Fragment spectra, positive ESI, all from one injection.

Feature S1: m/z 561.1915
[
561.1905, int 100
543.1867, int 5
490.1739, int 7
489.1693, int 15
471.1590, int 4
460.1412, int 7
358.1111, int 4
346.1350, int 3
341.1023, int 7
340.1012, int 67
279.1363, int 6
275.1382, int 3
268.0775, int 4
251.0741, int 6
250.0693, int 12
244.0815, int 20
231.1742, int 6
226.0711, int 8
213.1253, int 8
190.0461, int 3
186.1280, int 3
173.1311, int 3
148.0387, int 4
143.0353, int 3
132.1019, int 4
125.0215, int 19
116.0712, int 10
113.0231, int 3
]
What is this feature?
Unassigned. RT 0.8 min.

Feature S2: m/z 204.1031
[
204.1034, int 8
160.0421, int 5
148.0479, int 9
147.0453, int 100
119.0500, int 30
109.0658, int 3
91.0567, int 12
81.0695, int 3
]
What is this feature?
Ion formula C12H14NO2+; adduct and structure open. Estimated probability 0.99. RT 0.8 min.
Assigned peaks: 204.1034: C12H14NO2+ precursor; 147.0453: C9H7O2+ (loss of C3H7N); 119.0500: C8H7O+ (loss of C4H7NO)

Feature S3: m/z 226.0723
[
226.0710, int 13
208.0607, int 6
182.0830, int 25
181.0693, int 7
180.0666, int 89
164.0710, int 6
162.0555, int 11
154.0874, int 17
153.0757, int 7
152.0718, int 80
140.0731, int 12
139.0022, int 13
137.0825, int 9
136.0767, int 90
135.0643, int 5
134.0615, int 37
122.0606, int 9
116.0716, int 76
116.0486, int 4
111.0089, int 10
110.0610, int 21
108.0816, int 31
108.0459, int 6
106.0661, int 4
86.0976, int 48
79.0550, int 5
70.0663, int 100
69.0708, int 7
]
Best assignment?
Ion C10H12NO5+, likely [M+H]+ of C10H11NO5; structure open. Likely class: Carboxylic acids and derivatives. Estimated probability 0.87. RT 0.9 min.
Assigned peaks: 226.0710: C10H12NO5+ precursor; 182.0830: C9H12NO3+ (loss of CO2); 180.0666: C9H10NO3+ (loss of CH2O2); 164.0710: C9H10NO2+ (loss of CH2O3); 162.0555: C9H8NO2+ (loss of CH2O2 + H2O); 154.0874: C8H12NO2+ (loss of C2O3); 152.0718: C8H10NO2+ (loss of C2H2O3); 136.0767: C8H10NO+ (loss of C2H2O4); 134.0615: C8H8NO+ (loss of C2H4O4); 122.0606: C7H8NO+ (loss of C3H4O4); 111.0089: C5H3O3+ (loss of C5H9NO2); 110.0610: C6H8NO+ (loss of C4H4O4); 108.0816: C7H10N+ (loss of C3H2O5); 108.0459: C6H6NO+ (loss of C4H6O4); 79.0550: C6H7+ (loss of C4H5NO5); 70.0663: C4H8N+ (loss of C6H4O5); 69.0708: C5H9+ (loss of C5H3NO5)

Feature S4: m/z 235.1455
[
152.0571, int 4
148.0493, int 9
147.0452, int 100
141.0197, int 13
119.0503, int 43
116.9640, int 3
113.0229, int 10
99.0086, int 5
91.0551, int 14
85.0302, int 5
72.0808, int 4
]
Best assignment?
Ion C13H19N2O2+, likely [M+H]+ of C13H18N2O2; structure open. Likely class: Cinnamic acids and derivatives. Estimated probability 0.97. RT 0.9 min.
Assigned peaks: 147.0452: C9H7O2+ (loss of C4H12N2); 119.0503: C8H7O+ (loss of C5H12N2O); 91.0551: C7H7+ (loss of C6H12N2O2); 85.0302: C4H5O2+ (loss of C9H14N2)
Ranked candidates for C13H18N2O2 [M+H]+: Coumaroyl putrescin, NCCCCNC(=O)C=Cc1ccc(O)cc1 (0.30); none of these (0.70)

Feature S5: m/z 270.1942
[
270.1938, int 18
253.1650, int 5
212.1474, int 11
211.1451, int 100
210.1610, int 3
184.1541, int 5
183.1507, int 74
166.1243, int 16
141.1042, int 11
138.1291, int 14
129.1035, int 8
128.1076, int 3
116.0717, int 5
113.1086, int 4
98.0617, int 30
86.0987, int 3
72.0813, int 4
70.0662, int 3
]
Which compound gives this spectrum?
Ion C12H24N5O2+, likely [M+H]+ of C12H23N5O2; structure open. Likely class: Carboxylic acids and derivatives. Estimated probability 0.97. RT 0.9 min.
Assigned peaks: 270.1938: C12H24N5O2+ precursor; 211.1451: C11H19N2O2+ (loss of CH5N3); 183.1507: C10H19N2O+ (loss of C2H5N3O); 166.1243: C10H16NO+ (loss of C2H8N4O); 141.1042: C7H13N2O+ (loss of C5H11N3O); 138.1291: C9H16N+ (loss of C3H8N4O2); 129.1035: C6H13N2O+ (loss of C6H11N3O); 116.0717: C5H10NO2+ (loss of C7H14N4); 113.1086: C6H13N2+ (loss of C6H11N3O2); 98.0617: C5H8NO+ (loss of C7H16N4O)
Ranked candidates for C12H23N5O2 [M+H]+: cyclo(L-Leu-Arg), CC(C)CC1NC(=O)C(CCCNC(=N)N)NC1=O (0.44); CCC(C)C1NC(=O)C(CCCNC(=N)N)NC1=O (in silico) (0.07); none of these (0.49)

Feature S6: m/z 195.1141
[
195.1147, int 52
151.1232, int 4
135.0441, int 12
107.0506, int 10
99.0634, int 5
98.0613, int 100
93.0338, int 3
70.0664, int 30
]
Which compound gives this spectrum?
Ion formula C10H15N2O2+; adduct and structure open. Estimated probability 1.00. RT 0.9 min.
Assigned peaks: 195.1147: C10H15N2O2+ precursor; 107.0506: C7H7O+ (loss of C3H8N2O); 98.0613: C5H8NO+ (loss of C5H7NO); 70.0664: C4H8N+ (loss of C6H7NO2)

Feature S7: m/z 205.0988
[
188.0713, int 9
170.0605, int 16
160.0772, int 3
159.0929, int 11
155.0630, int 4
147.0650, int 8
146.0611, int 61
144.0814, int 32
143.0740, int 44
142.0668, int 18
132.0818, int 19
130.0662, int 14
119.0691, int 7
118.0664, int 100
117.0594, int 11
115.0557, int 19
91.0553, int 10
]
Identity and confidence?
[M+H]+, C11H12N2O2, NC(Cc1c[nH]c2ccccc12)C(=O)O, Tryptophan [level 2]. RT 1.0 min.
Assigned peaks: 188.0713: C11H10NO2+ (loss of NH3); 170.0605: C11H8NO+ (loss of H2O + NH3); 159.0929: C10H11N2+ tryptophan immonium; 146.0611: C9H8NO+ (loss of C2H5NO); 144.0814: C10H10N+ (loss of CH3NO2); 143.0740: C10H9N+•; 142.0668: C10H8N+ (loss of CH5NO2); 132.0818: C9H10N+ (*Cc1c[nH]c2ccccc12); 130.0662: C9H8N+ indolylmethyl (quinolinium); 118.0664: C8H8N+ (*c1c[nH]c2ccccc12); 117.0594: C8H7N+•; 115.0557: C9H7+ (loss of C2H6N2O2); 91.0553: C7H7+ (loss of C4H6N2O2)

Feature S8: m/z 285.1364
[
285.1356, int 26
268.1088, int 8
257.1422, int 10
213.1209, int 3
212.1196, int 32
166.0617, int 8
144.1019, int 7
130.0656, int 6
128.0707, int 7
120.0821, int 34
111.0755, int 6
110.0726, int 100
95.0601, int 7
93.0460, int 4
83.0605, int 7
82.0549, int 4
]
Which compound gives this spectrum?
Ion formula C15H17N4O2+; adduct and structure open. Estimated probability 1.00. RT 1.0 min.
Assigned peaks: 285.1356: C15H17N4O2+ precursor; 268.1088: C15H14N3O2+ (loss of NH3); 257.1422: C14H17N4O+ (loss of CO); 212.1196: C13H14N3+ (loss of C2H3NO2); 166.0617: C7H8N3O2+ (loss of C8H9N); 130.0656: C9H8N+ (loss of C6H9N3O2); 120.0821: C8H10N+ (loss of C7H7N3O2); 110.0726: C5H8N3+ (loss of C10H9NO2); 83.0605: C4H7N2+
Ranked candidates: CYCLO(-HIS-PHE), O=C1NC(Cc2cnc[nH]2)C(=O)NC1Cc1ccccc1 as [M+H]+ (0.49); Phe-his, NC(Cc1ccccc1)C(=O)NC(Cc1cnc[nH]1)C(=O)O as [M+H-H2O]+ (0.14); none of these (0.37)

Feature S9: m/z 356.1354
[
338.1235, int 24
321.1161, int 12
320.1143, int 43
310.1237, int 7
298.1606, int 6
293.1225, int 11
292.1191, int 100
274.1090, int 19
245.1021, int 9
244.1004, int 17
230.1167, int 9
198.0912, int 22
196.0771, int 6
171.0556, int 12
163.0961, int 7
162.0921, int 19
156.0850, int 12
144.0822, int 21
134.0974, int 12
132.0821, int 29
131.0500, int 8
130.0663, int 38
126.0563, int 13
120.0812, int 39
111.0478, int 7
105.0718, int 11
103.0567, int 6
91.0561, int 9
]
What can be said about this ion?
Ion C16H22NO8+, likely [M+H]+ of C16H21NO8; structure open. Estimated probability 0.95. RT 1.1 min.
Assigned peaks: 320.1143: C16H18NO6+ (loss of 2 H2O); 292.1191: C15H18NO5+ (loss of CH2O2 + H2O); 274.1090: C15H16NO4+ (loss of CH6O4); 244.1004: C14H14NO3+ (loss of C2H8O5); 198.0912: C10H14O4+•; 196.0771: C13H10NO+ (loss of C3H12O7); 162.0921: C10H12NO+ (loss of C6H10O7); 144.0822: C10H10N+; 134.0974: C9H12N+; 132.0821: C9H10N+; 131.0500: C9H7O+; 130.0663: C9H8N+; 126.0563: C6H8NO2+; 120.0812: C8H10N+; 105.0718: C8H9+; 91.0561: C7H7+
Ranked candidates for C16H21NO8 [M+H]+: COC1C(C(=O)NC(Cc2ccccc2)C(=O)O)OC(O)C(O)C1O (in silico) (0.10); COC1C(O)OC(C(=O)NC(Cc2ccccc2)C(=O)O)C(O)C1O (in silico) (0.03); none of these (0.87)

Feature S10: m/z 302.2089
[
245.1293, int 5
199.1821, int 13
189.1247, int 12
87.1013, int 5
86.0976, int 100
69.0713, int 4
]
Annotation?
Ion C14H28N3O4+, likely [M+H]+ of C14H27N3O4; structure open. Estimated probability 0.95. RT 1.2 min.
Assigned peaks: 199.1821: C11H23N2O+ (loss of C3H5NO3); 189.1247: C8H17N2O3+ (loss of C6H11NO); 86.0976: C5H12N+; 69.0713: C5H9+

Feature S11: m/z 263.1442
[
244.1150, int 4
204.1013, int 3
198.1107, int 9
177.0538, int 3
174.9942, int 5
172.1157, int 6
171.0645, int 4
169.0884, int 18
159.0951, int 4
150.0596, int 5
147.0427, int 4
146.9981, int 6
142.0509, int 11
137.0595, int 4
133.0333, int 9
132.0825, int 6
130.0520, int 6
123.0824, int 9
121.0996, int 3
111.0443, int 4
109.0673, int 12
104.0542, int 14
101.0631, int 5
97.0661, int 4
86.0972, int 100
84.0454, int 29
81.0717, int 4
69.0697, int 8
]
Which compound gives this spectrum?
Ion C11H23N2O3S+, likely [M+H]+ of C11H22N2O3S; structure open. Estimated probability 0.99. RT 1.2 min.
Assigned peaks: 169.0884: C9H13O3+ (loss of C2H10N2S); 150.0596: C5H12NO2S+ (loss of C6H11NO); 142.0509: C6H8NO3+ (loss of C5H15NS); 133.0333: C5H9O2S+ (loss of C6H14N2O); 132.0825: C9H10N+ (loss of C2H13NO3S); 130.0520: C5H8NO3+ (loss of C6H15NS); 123.0824: C8H11O+ (loss of C3H12N2O2S); 111.0443: C6H7O2+ (loss of C5H16N2OS); 104.0542: C4H10NS+ (loss of C7H13NO3); 97.0661: C6H9O+ (loss of C5H14N2O2S); 86.0972: C5H12N+ (loss of C6H11NO3S); 84.0454: C4H6NO+ (loss of C7H17NO2S); 81.0717: C6H9+ (loss of C5H14N2O3S); 69.0697: C5H9+ (loss of C6H14N2O3S)
Ranked candidates for C11H22N2O3S [M+H]+: H-Ile-Met-OH, CCC(C)C(N)C(=O)NC(CCSC)C(=O)O (0.05); Leu-met, CSCCC(NC(=O)C(N)CC(C)C)C(=O)O (0.05); none of these (0.90)

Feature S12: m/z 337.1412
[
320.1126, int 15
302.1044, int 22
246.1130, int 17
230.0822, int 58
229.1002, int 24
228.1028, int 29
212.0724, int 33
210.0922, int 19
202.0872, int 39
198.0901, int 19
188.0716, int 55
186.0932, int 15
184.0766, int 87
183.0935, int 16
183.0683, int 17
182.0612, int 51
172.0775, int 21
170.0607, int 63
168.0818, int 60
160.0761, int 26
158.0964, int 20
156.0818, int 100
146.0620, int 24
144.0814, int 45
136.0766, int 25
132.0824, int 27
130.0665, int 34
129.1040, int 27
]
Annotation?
Ion C16H21N2O6+; neutral C16H20N2O6, RDBE 8; structure open. RT 1.2 min.
Assigned peaks: 302.1044: C16H16NO5+ (loss of H2O + NH3); 246.1130: C14H16NO3+ (loss of C2H5NO3); 230.0822: C13H12NO3+ (loss of C3H9NO3); 229.1002: C13H13N2O2+ (loss of C3H8O4); 228.1028: C14H14NO2+ (loss of C2H7NO4); 212.0724: C13H10NO2+ (loss of C3H11NO4); 210.0922: C14H12NO+ (loss of C2H9NO5); 202.0872: C12H12NO2+ (loss of C4H9NO4); 198.0901: C10H14O4+•; 188.0716: C11H10NO2+ (loss of C5H11NO4); 186.0932: C12H12NO+ (loss of C4H9NO5); 184.0766: C12H10NO+ (loss of C4H11NO5); 183.0935: C12H11N2+ (loss of C4H10O6); 183.0683: C12H9NO+•; 182.0612: C12H8NO+ (loss of C4H13NO5); 172.0775: C11H10NO+ (loss of C5H11NO5); 170.0607: C11H8NO+ (loss of C5H13NO5); 168.0818: C12H10N+ (loss of C4H11NO6); 160.0761: C10H10NO+ (loss of C6H11NO5); 156.0818: C11H10N+ (loss of C5H11NO6); 146.0620: C9H8NO+ (loss of C7H13NO5); 144.0814: C10H10N+ (loss of C6H11NO6); 136.0766: C8H10NO+; 132.0824: C9H10N+; 130.0665: C9H8N+; 129.1040: C6H13N2O+

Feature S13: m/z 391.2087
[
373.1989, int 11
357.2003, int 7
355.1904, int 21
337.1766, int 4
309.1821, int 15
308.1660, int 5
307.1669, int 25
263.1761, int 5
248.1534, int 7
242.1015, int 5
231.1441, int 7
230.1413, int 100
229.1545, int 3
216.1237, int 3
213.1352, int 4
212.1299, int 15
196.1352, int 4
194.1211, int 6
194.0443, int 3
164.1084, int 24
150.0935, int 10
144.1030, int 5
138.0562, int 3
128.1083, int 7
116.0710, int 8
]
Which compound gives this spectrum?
Ion C17H31N2O8+, likely [M+H]+ of C17H30N2O8; structure open. Likely class: Carboxylic acids and derivatives. Estimated probability 0.92. RT 1.2 min.
Assigned peaks: 373.1989: C17H29N2O7+ (loss of H2O); 355.1904: C17H27N2O6+ (loss of 2 H2O); 309.1821: C16H25N2O4+ (loss of CH6O4); 307.1669: C16H23N2O4+ (loss of CH8O4); 263.1761: C15H23N2O2+ (loss of C2H8O6); 230.1413: C11H20NO4+ (loss of C6H11NO4); 212.1299: C11H18NO3+ (loss of C6H13NO5); 196.1352: C11H18NO2+ (loss of C6H13NO6); 164.1084: C10H14NO+; 150.0935: C9H12NO+; 144.1030: C7H14NO2+; 128.1083: C7H14NO+; 116.0710: C5H10NO2+
Ranked candidates for C17H30N2O8 [M+H]+: CC(C)CC(NCC(=O)C(O)C(O)C(O)CO)C(=O)N1CCCC1C(=O)O (in silico) (0.17); CCC(C)C(NCC(=O)C(O)C(O)C(O)CO)C(=O)N1CCCC1C(=O)O (in silico) (0.03); none of these (0.80)

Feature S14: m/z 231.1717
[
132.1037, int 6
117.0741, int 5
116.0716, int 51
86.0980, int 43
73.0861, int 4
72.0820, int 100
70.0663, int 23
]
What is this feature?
Ion C11H23N2O3+, likely [M+H]+ of C11H22N2O3; structure open. Estimated probability 0.99. RT 1.3 min.
Assigned peaks: 132.1037: C6H14NO2+ (loss of C5H9NO); 116.0716: C5H10NO2+ (loss of C6H13NO); 86.0980: C5H12N+ (loss of C6H11NO3); 72.0820: C4H10N+ (loss of C7H13NO3); 70.0663: C4H8N+ (loss of C7H15NO3)

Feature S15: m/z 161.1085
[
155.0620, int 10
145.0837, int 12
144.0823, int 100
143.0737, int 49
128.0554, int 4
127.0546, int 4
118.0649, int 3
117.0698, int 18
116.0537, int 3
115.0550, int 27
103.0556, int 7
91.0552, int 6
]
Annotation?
Ion formula C10H13N2+; adduct and structure open. Likely class: Indoles and derivatives. Estimated probability 1.00. RT 1.3 min.
Assigned peaks: 144.0823: C10H10N+ (loss of NH3); 143.0737: C10H9N+•; 117.0698: C9H9+ (loss of CH4N2); 115.0550: C9H7+ (loss of CH6N2); 103.0556: C8H7+ (loss of C2H6N2); 91.0552: C7H7+ (loss of C3H6N2)

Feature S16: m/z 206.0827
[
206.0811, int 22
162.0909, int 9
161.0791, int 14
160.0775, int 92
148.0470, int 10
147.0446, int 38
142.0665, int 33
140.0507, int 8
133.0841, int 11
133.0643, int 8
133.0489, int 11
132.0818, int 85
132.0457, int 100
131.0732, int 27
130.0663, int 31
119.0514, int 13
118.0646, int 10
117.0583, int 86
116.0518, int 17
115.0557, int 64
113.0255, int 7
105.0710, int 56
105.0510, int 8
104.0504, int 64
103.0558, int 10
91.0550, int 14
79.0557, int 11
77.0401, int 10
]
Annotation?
Ion C11H12NO3+, likely [M+H]+ of C11H11NO3; structure open. Estimated probability 0.83. RT 1.5 min.
Assigned peaks: 206.0811: C11H12NO3+ precursor; 160.0775: C10H10NO+ (loss of CH2O2); 147.0446: C9H7O2+ (loss of C2H5NO); 142.0665: C10H8N+ (loss of CH2O2 + H2O); 140.0507: C10H6N+ (loss of CH6O3); 132.0818: C9H10N+ (loss of C2H2O3); 132.0457: C8H6NO+ (loss of C3H6O2); 131.0732: C9H9N+•; 130.0663: C9H8N+ (loss of C2H4O3); 117.0583: C8H7N+•; 115.0557: C9H7+ (loss of C2H5NO3); 113.0255: C5H5O3+ (loss of C6H7N); 105.0710: C8H9+ (loss of C3H3NO3); 104.0504: C7H6N+ (loss of C4H6O3); 103.0558: C8H7+ (loss of C3H5NO3); 91.0550: C7H7+ (loss of C4H5NO3); 79.0557: C6H7+ (loss of C5H5NO3); 77.0401: C6H5+ (loss of C5H7NO3)

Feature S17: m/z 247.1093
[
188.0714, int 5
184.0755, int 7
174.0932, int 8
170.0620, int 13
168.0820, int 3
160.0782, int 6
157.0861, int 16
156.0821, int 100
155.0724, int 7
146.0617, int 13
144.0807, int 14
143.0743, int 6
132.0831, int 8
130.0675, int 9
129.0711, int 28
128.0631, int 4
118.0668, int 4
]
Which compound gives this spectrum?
Ion C13H15N2O3+, likely [M+H]+ of C13H14N2O3; structure open. Estimated probability 0.98. RT 1.5 min.
Assigned peaks: 188.0714: C11H10NO2+ (loss of C2H5NO); 174.0932: C11H12NO+ (loss of C2H3NO2); 170.0620: C11H8NO+ (loss of C2H7NO2); 156.0821: C11H10N+ (loss of C2H5NO3); 155.0724: C8H11O3+ (loss of C5H4N2); 146.0617: C9H8NO+ (loss of C4H7NO2); 129.0711: C10H9+ (loss of C3H6N2O3); 118.0668: C8H8N+ (loss of C5H7NO3)
Ranked candidates for C13H14N2O3 [M+H]+: O=C(O)C1Cc2c([nH]c3ccccc23)C(CO)N1 (0.38); 3-(2-acetyl-1H-indol-3-yl)-2-aminopropanoic acid, CC(=O)c1[nH]c2ccccc2c1CC(N)C(=O)O (0.04); 3-(3-acetylindol-3-yl)-2-aminopropanoic acid, CC(=O)C1(CC(N)C(=O)O)C=Nc2ccccc21 (0.03); none of these (0.55)

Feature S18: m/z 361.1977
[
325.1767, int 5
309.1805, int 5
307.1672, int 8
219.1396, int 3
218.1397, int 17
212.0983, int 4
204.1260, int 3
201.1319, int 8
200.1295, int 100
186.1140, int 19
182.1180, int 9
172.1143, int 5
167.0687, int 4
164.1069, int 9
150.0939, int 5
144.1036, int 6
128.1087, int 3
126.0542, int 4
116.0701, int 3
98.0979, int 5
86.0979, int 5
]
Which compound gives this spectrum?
Ion formula C16H29N2O7+; adduct and structure open. Estimated probability 0.93. RT 1.5 min.
Assigned peaks: 325.1767: C16H25N2O5+ (loss of 2 H2O); 307.1672: C16H23N2O4+ (loss of 3 H2O); 218.1397: C10H20NO4+ (loss of C6H9NO3); 200.1295: C10H18NO3+ (loss of C6H11NO4); 186.1140: C9H16NO3+ (loss of C7H13NO4); 182.1180: C10H16NO2+ (loss of C6H13NO5); 172.1143: C12H14N+ (loss of C4H15NO7); 167.0687: C4H11N2O5+ (loss of C12H18O2); 144.1036: C7H14NO2+; 98.0979: C6H12N+; 86.0979: C5H12N+

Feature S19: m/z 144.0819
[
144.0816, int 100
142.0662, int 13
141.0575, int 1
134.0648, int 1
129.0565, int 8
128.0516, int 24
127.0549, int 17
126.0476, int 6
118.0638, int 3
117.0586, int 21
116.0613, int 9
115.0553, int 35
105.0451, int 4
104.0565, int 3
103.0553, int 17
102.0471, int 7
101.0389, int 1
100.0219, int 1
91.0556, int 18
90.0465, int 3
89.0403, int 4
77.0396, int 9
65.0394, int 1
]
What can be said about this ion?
Ion formula C10H10N+; adduct and structure open. Estimated probability 1.00. RT 1.7 min.
Assigned peaks: 144.0816: C10H10N+ precursor; 128.0516: C9H6N+ (loss of CH4); 127.0549: C10H7+ (loss of NH3); 126.0476: C10H6+•; 117.0586: C8H7N+•; 115.0553: C9H7+ (loss of CH3N); 103.0553: C8H7+ (loss of C2H3N); 102.0471: C8H6+•; 91.0556: C7H7+ (loss of C3H3N); 89.0403: C7H5+ (loss of C3H5N); 77.0396: C6H5+ (loss of C4H5N)

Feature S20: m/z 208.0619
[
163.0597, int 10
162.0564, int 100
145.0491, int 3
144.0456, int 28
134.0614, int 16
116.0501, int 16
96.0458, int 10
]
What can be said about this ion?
Ion C10H10NO4+, likely [M+H]+ of C10H9NO4; structure open. Estimated probability 1.00. RT 1.7 min.
Assigned peaks: 162.0564: C9H8NO2+ (loss of CH2O2); 144.0456: C9H6NO+ (loss of CH2O2 + H2O); 134.0614: C8H8NO+ (loss of C2H2O3); 116.0501: C8H6N+ (loss of C2H4O4); 96.0458: C5H6NO+ (loss of C5H4O3)
Ranked candidates for C10H9NO4 [M+H]+: 2-(7-hydroxy-2-oxo-1,3-dihydroindol-3-yl)acetic acid, O=C(O)CC1C(=O)Nc2c(O)cccc21 (0.14); 2-(6-hydroxy-2-oxo-1,3-dihydroindol-3-yl)acetic acid, O=C(O)CC1C(=O)Nc2cc(O)ccc21 (0.05); 2-(5-hydroxy-2-oxo-1,3-dihydroindol-3-yl)acetic acid, O=C(O)CC1C(=O)Nc2ccc(O)cc21 (in silico) (0.03); none of these (0.78)

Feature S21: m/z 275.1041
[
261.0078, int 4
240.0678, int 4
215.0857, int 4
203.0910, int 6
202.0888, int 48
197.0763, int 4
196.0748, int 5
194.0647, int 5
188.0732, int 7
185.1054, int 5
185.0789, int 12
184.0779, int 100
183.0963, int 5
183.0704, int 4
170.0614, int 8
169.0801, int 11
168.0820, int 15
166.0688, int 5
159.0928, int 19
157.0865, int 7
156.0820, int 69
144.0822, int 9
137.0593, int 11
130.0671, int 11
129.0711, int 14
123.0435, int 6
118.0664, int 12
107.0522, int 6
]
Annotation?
Ion C14H15N2O4+, likely [M+H]+ of C14H14N2O4; structure open. Estimated probability 0.97. RT 1.7 min.
Assigned peaks: 240.0678: C14H10NO3+ (loss of H2O + NH3); 202.0888: C12H12NO2+ (loss of C2H3NO2); 188.0732: C11H10NO2+ (loss of C3H5NO2); 184.0779: C12H10NO+ (loss of C2H5NO3); 170.0614: C11H8NO+ (loss of C3H7NO3); 168.0820: C12H10N+ (loss of C2H5NO4); 159.0928: C10H11N2+ (loss of C4H4O4); 156.0820: C11H10N+ (loss of C3H5NO4); 144.0822: C10H10N+ (loss of C4H5NO4); 130.0671: C9H8N+ (loss of C5H7NO4); 129.0711: C10H9+ (loss of C4H6N2O4); 118.0664: C8H8N+ (loss of C6H7NO4)
Ranked candidates for C14H14N2O4 [M+H]+: CC1(C(=O)O)NC(C(=O)O)Cc2c1[nH]c1ccccc21 (0.30); O=C(O)CC1NC(C(=O)O)Cc2c1[nH]c1ccccc21 (in silico) (0.06); none of these (0.64)

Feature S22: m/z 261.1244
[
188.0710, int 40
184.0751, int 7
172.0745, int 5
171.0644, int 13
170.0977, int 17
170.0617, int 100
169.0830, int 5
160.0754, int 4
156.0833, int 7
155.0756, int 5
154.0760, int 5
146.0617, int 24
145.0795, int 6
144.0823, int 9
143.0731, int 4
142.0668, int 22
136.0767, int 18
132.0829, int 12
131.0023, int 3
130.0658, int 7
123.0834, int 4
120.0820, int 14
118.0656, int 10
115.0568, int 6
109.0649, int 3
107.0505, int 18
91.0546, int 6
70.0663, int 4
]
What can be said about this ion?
Ion formula C14H17N2O3+; adduct and structure open. Estimated probability 1.00. RT 1.7 min.
Assigned peaks: 188.0710: C11H10NO2+ (loss of C3H7NO); 170.0977: C12H12N+ (loss of C2H5NO3); 170.0617: C11H8NO+ (loss of C3H9NO2); 156.0833: C11H10N+ (loss of C3H7NO3); 146.0617: C9H8NO+ (loss of C5H9NO2); 144.0823: C10H10N+ (loss of C4H7NO3); 142.0668: C10H8N+ (loss of C4H9NO3); 136.0767: C8H10NO+ (loss of C6H7NO2); 132.0829: C9H10N+ (loss of C5H7NO3); 130.0658: C9H8N+ (loss of C5H9NO3); 120.0820: C8H10N+ (loss of C6H7NO3); 118.0656: C8H8N+ (loss of C6H9NO3); 107.0505: C7H7O+ (loss of C7H10N2O2); 91.0546: C7H7+ (loss of C7H10N2O3)

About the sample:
Species: Zea mays
MS platform: maXis
Preparation in this study: Foodomics extraction protocol for silage samples; LC-MS on a maXis QTOF instrument.
Material: corn silage
Project: Corn silage samples 2017-2018
Tags: silage, fermented
